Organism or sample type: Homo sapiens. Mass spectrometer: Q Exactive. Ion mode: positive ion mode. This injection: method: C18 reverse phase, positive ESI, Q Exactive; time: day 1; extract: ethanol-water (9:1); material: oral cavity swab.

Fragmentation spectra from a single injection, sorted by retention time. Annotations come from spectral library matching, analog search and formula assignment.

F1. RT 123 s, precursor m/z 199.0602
95.0491 229 C6H7O+
96.0524 15
121.0284 14 C7H5O2+
123.0440 170 C7H7O2+
124.0474 14
125.0233 21 C6H5O3+
140.0468 999 C7H8O3+•
141.0501 85
153.0912 16
155.0703 232 C8H11O3+
156.0737 26
167.0339 19 C8H7O4+
181.0495 54 C9H9O4+
199.0601 20 precursor
Interpretation: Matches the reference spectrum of Syringic acid. Formula C9H10O5, ion [M+H]+, structure COc1cc(C(=O)O)cc(OC)c1O. Class: Benzenoids > Benzene and substituted derivatives.

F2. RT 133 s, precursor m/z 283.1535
71.0494 286 C4H7O+
95.0855 62 C7H11+
99.0441 999 C5H7O2+
100.0473 60
101.0597 60 C5H9O2+
109.0648 62 C7H9O+
123.0804 60
125.0598 81 C7H9O2+
135.0804 73
137.0961 61 C9H13O+
165.0911 101 C10H13O2+
183.1016 86 C10H15O3+
265.1431 62 C15H21O4+
283.1518 325 precursor
Interpretation: The ion is C15H23O5+. Confidence 0.99.
Ranked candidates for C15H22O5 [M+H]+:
  0.06 2,5,8,11,14-Pentadecanepentone, CC(=O)CCC(=O)CCC(=O)CCC(=O)CCC(C)=O
  0.06 4,4-bis(2-oxopropyl)nonane-2,5,8-trione, CC(=O)CCC(=O)C(CC(C)=O)(CC(C)=O)CC(C)=O
  0.88 something else

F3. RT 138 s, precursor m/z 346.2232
95.0492 404 C6H7O+
95.0855 422 C7H11+
99.0441 880 C5H7O2+
107.0855 769 C8H11+
123.0805 581
125.0598 574 C7H9O2+
125.0961 631
141.0911 389 C8H13O2+
143.1068 439 C8H15O2+
153.0912 688 C9H13O2+
209.1173 519
211.1326 507 C12H19O3+
293.1744 999 C17H25O4+
311.1854 545 C17H27O5+
Interpretation: C17H32NO6+; most likely C17H28O6 as [M+NH4]+. No structure assigned. Confidence 0.96.

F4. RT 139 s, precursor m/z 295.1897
93.0699 517 C7H9+
95.0855 633 C7H11+
99.0441 999 C5H7O2+
99.0804 378 C6H11O+
107.0855 588 C8H11+
109.0648 508 C7H9O+
119.0855 369 C9H11+
123.0804 535
125.0961 727
133.1012 382 C10H13+
135.0804 798
137.0961 381 C9H13O+
159.1169 634 C12H15+
181.0496 377 C9H9O4+
Interpretation: C17H27O4+; most likely C17H26O4 as [M+H]+. No structure assigned. Confidence 0.82.

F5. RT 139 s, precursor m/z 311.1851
95.0855 233 C7H11+
99.0441 221 C5H7O2+
107.0855 255 C8H11+
109.1012 228 C8H13+
121.1012 224 C9H13+
123.0805 212
125.0598 616 C7H9O2+
125.0961 320
163.1118 253 C11H15O+
181.0496 421 C9H9O4+
181.1224 222 C11H17O2+
209.1173 999 C12H17O3+
293.1744 236 C17H25O4+
311.1834 169 precursor
Interpretation: The ion is C17H27O5+. Another ion of the same compound would help confirm this. Confidence 0.96.

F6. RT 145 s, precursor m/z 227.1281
95.0856 135 C7H11+
99.0441 163 C5H7O2+
105.0336 253 C7H5O+
109.1012 236 C8H13+
111.0441 288 C6H7O2+
111.0805 130 C7H11O+
121.1012 123 C9H13+
123.0805 150
135.1169 115 C10H15+
149.0599 999 C9H9O2+
153.1275 148 C10H17O+
163.1119 267 C11H15O+
181.1224 226 C11H17O2+
191.1068 179 C12H15O2+
Interpretation: The ion is C12H19O4+. Confidence 1.00.

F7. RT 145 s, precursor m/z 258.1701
95.0856 999 C7H11+
99.0441 233 C5H7O2+
101.0598 362 C5H9O2+
107.0856 171 C8H11+
121.1012 582 C9H13+
129.0547 401 C6H9O3+
139.1118 351 C9H15O+
141.0910 178 C8H13O2+
163.1119 336 C11H15O+
181.1224 658 C11H17O2+
183.1017 236 C10H15O3+
205.1226 226 C13H17O2+
223.1331 364 C13H19O3+
241.1433 713 C13H21O4+
Interpretation: The ion is C13H24NO4+. Confidence 1.00.

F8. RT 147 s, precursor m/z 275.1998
93.0699 407 C7H9+
99.0441 739 C5H7O2+
107.0855 452 C8H11+
109.1012 504 C8H13+
119.0856 435 C9H11+
123.0805 686
125.0961 468
133.1012 473 C10H13+
135.0805 729
135.1168 549 C10H15+
137.0962 431 C9H13O+
147.1169 523 C11H15+
149.0962 999 C10H13O+
275.1995 537 precursor
Interpretation: The ion is C18H27O2+. Confidence 1.00.
